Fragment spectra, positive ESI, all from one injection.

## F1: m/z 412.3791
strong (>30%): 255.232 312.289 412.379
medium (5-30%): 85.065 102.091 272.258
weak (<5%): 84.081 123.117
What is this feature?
Likely formula C25H49NO3 ([M+H]+, ion C25H50NO3+). Likely class: Fatty Acyls. tR 5.3 min.
Peaks: 412.379 = precursor; 312.289 = C19H38NO2+; 272.258 = C16H34NO2+; 255.232 = C16H31O2+; 123.117 = C9H15+; 102.091 = C5H12NO+; 85.065 = C5H9O+
Candidates for C25H49NO3 [M+H]+, with the chance of each: CCCCCCCCCCCCCC(=O)OCCN1C(C)(C)CC(O)CC1(C)C (in silico): 0.18; other: 0.82

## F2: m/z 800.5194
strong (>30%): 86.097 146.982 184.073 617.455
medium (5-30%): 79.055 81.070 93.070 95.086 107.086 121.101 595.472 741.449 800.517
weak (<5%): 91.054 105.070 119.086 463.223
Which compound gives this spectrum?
Likely formula C44H76NO8P ([M+Na]+, ion C44H76NNaO8P+). Likely class: Glycerophospholipids. tR 5.3 min.
Peaks: 800.517 = precursor; 741.449 = C41H67NaO8P+ (loss of C3H9N); 595.472 = C39H63O4+; 146.982 = C2H5NaO4P+; 121.101 = C9H13+; 107.086 = C8H11+; 95.086 = C7H11+; 93.070 = C7H9+; 86.097 = C5H12N+; 81.070 = C6H9+; 79.055 = C6H7+

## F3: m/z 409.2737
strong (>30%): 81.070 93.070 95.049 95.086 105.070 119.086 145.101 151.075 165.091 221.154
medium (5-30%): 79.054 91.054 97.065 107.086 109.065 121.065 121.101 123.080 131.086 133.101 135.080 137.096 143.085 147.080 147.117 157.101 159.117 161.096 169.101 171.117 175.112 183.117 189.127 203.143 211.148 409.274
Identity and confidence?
Likely formula C27H36O3 ([M+H]+, ion C27H37O3+). Likely class: Prenol lipids. tR 5.3 min.
Peaks: 409.274 = precursor; 221.154 = C14H21O2+; 211.148 = C16H19+; 203.143 = C14H19O+; 189.127 = C13H17O+; 183.117 = C14H15+; 175.112 = C12H15O+; 171.117 = C13H15+; 169.101 = C13H13+; 165.091 = C10H13O2+; 161.096 = C11H13O+; 159.117 = C12H15+; 157.101 = C12H13+; 151.075 = C9H11O2+; 147.117 = C11H15+; 147.080 = C10H11O+; 145.101 = C11H13+; 143.085 = C11H11+; 137.096 = C9H13O+; 135.080 = C9H11O+; 133.101 = C10H13+; 131.086 = C10H11+; 123.080 = C8H11O+; 121.101 = C9H13+; 121.065 = C8H9O+; 119.086 = C9H11+; 109.065 = C7H9O+; 107.086 = C8H11+; 105.070 = C8H9+; 97.065 = C6H9O+; 95.086 = C7H11+; 95.049 = C6H7O+; 93.070 = C7H9+; 91.054 = C7H7+; 81.070 = C6H9+; 79.054 = C6H7+
Candidates for C27H36O3 [M+H]+, with the chance of each: Apo-10'-violaxanthal, CC(C=CC=O)=CC=CC=C(C)C=CC=C(C)C=CC12OC1(C)CC(O)CC2(C)C: 0.23; CC(C=CC=O)=CC=CC=C(C)C=CC=C(C)C1C=C2C(C)(C)CC(O)CC2(C)O1 (in silico): 0.05; CC(=O)CCCC(C)(C)C(=O)C=CC(C)=CC=CC(C)=CC=CC=C(C)C=CC=O: 0.03; other: 0.69

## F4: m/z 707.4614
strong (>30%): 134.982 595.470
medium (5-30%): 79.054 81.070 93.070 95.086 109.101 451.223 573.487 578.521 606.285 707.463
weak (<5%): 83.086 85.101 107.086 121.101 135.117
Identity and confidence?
Likely formula C38H69O8P ([M+Na]+, ion C38H69NaO8P+). Likely class: Glycerophospholipids. tR 5.4 min.
Peaks: 707.463 = precursor; 451.223 = C22H37NaO6P+; 134.982 = CH5NaO4P+; 121.101 = C9H13+; 109.101 = C8H13+; 107.086 = C8H11+; 95.086 = C7H11+; 93.070 = C7H9+; 85.101 = C6H13+; 83.086 = C6H11+; 81.070 = C6H9+; 79.054 = C6H7+
Candidates for C38H69O8P [M+Na]+, with the chance of each: CCC=CCC=CCC=CCCCCCCCC(=O)OC(COC(=O)CCCCCCCCCCCCCCC)COP(=O)(O)OC: 0.30; CCC=CCC=CCC=CCCCCCCCC(=O)OCC(COP(=O)(O)OC)OC(=O)CCCCCCCCCCCCCCC (in silico): 0.04; CCCCC=CCC=CCCCCCCCC(=O)OC(COC(=O)CCCCCCCC=CCCCCCCC)COP(=O)(O)OC: 0.03; other: 0.63

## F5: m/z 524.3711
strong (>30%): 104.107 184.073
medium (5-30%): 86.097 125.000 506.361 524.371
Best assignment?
lysophosphatidylcholine; LPC 18:0; C26H54NO7P; [M+H]+. tR 5.4 min.
Peaks: 524.371 = precursor; 506.361 = C26H53NO6P+ (loss of H2O); 184.073 = C5H15NO4P+; 125.000 = C2H6O4P+; 104.107 = C5H14NO+; 86.097 = C5H12N+

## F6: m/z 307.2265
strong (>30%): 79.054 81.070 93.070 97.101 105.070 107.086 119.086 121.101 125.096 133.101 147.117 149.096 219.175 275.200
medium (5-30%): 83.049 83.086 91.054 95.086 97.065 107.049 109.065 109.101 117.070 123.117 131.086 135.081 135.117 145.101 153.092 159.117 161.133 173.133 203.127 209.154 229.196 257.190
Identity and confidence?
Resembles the [M+H]+ spectrum of FA 18:4;O (m/z 293.2111); the precursor differs by +CH2. (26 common, 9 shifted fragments) Ion C19H31O3+, neutral C19H30O3. Suggests one more CH2 (methylated form or homolog). The formula is firmer than the structure. tR 5.5 min.
Peaks: 275.200 = C18H27O2+ (loss of CH4O); 257.190 = C18H25O+ (loss of CH6O2); 229.196 = C17H25+ (loss of C2H6O3); 173.133 = C13H17+; 161.133 = C12H17+; 159.117 = C12H15+; 149.096 = C10H13O+; 147.117 = C11H15+; 145.101 = C11H13+; 135.117 = C10H15+; 135.081 = C9H11O+; 133.101 = C10H13+; 131.086 = C10H11+; 125.096 = C8H13O+; 123.117 = C9H15+; 121.101 = C9H13+; 119.086 = C9H11+; 117.070 = C9H9+; 109.101 = C8H13+; 109.065 = C7H9O+; 107.086 = C8H11+; 107.049 = C7H7O+; 105.070 = C8H9+; 97.101 = C7H13+; 97.065 = C6H9O+; 95.086 = C7H11+; 93.070 = C7H9+; 91.054 = C7H7+; 83.086 = C6H11+; 83.049 = C5H7O+; 81.070 = C6H9+; 79.054 = C6H7+

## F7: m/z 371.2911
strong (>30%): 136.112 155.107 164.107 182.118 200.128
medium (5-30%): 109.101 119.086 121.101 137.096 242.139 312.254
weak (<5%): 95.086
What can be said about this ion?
Ion formula C20H39N2O4+; adduct and structure open. Likely class: Fatty Acyls. tR 5.5 min.
Peaks: 312.254 = C18H34NO3+ (loss of C2H5NO); 242.139 = C12H20NO4+; 200.128 = C10H18NO3+; 182.118 = C10H16NO2+; 164.107 = C10H14NO+; 155.107 = C9H15O2+; 137.096 = C9H13O+; 136.112 = C9H14N+; 121.101 = C9H13+; 119.086 = C9H11+; 109.101 = C8H13+; 95.086 = C7H11+

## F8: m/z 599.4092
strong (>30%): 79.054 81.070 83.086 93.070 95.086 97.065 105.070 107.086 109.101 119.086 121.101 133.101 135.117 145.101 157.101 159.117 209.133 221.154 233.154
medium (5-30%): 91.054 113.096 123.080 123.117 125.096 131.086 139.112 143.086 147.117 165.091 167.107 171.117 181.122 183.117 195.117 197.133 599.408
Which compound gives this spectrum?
Best ion formula, uncertain: C40H55O4+. tR 5.5 min.
Peaks: 599.408 = precursor; 233.154 = C15H21O2+; 221.154 = C14H21O2+; 209.133 = C16H17+; 197.133 = C15H17+; 195.117 = C15H15+; 183.117 = C14H15+; 181.122 = C11H17O2+; 171.117 = C13H15+; 167.107 = C10H15O2+; 165.091 = C10H13O2+; 159.117 = C12H15+; 157.101 = C12H13+; 147.117 = C11H15+; 145.101 = C11H13+; 143.086 = C11H11+; 139.112 = C9H15O+; 135.117 = C10H15+; 133.101 = C10H13+; 131.086 = C10H11+; 125.096 = C8H13O+; 123.117 = C9H15+; 123.080 = C8H11O+; 121.101 = C9H13+; 119.086 = C9H11+; 113.096 = C7H13O+; 109.101 = C8H13+; 107.086 = C8H11+; 105.070 = C8H9+; 97.065 = C6H9O+; 95.086 = C7H11+; 93.070 = C7H9+; 91.054 = C7H7+; 83.086 = C6H11+; 81.070 = C6H9+; 79.054 = C6H7+

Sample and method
Organism: Cucumis melo
MS platform: Q Exactive
This injection: treatment: Bacillus FZB42; material: stem 2
Data set: bacterized plants
Keywords: Bacterized plants
